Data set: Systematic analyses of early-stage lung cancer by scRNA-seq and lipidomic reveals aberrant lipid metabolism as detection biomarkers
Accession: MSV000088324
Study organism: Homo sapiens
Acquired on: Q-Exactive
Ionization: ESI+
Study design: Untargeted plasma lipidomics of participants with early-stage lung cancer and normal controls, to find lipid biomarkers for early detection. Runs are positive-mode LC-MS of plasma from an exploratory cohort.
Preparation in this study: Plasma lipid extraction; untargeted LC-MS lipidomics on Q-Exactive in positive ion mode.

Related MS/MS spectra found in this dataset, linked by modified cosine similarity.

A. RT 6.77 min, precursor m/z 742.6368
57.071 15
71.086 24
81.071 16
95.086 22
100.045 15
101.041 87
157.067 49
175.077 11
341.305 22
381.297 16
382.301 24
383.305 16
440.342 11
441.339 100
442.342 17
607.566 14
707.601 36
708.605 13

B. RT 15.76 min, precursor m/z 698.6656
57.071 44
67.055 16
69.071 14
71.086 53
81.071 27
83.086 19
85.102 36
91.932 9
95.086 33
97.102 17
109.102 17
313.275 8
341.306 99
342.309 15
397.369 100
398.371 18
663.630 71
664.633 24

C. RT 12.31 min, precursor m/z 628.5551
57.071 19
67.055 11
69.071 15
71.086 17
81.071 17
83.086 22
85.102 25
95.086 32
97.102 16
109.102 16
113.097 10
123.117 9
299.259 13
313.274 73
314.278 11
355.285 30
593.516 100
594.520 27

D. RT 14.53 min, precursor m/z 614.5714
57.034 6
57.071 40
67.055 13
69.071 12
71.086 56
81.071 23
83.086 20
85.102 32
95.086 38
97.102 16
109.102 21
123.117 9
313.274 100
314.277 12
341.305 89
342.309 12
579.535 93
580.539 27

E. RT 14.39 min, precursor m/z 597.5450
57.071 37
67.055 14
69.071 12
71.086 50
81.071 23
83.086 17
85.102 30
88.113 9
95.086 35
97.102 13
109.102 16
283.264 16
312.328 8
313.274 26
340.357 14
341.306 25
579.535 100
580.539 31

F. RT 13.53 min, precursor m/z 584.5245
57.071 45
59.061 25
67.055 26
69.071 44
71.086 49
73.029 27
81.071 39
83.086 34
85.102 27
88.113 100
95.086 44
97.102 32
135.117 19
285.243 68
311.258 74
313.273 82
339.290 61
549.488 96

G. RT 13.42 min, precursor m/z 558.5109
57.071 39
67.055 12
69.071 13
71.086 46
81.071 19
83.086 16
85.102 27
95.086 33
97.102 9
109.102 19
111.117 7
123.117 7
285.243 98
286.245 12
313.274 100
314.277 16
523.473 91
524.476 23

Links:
D = G +C4H8 (56.060)
C = G +C4H6O (70.044)
F = G +C2H2 (26.014)
B = D +C6H12 (84.094)
D = E +H3N (17.026)
A = D +C10H8 (128.065)

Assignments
G: diacylglycerol; DG 14:0_16:0; C33H64O5; [M+NH4]+.
D: DG 16:0_18:0, C37H72O5, [M+NH4]+; diacylglycerol by its class-specific fragments. The spectrum gives chain length, not branching or attachment site.
C: Best ion formula, uncertain: C37H74NO6+.
F: Composition C35H70NO5+; not identified further. Class: Glycerolipids.
B: Composition C43H88NO5+; not identified further. Class: Glycerolipids.
E: C37H73O5+; most likely C37H72O5 as [M+H]+. No structure assigned. Class: Glycerolipids.
A: diacylglycerol; DG 18:0_26:6; C47H80O5; [M+NH4]+. Chain lengths come from the fragments; sn-positions and double-bond positions are open.
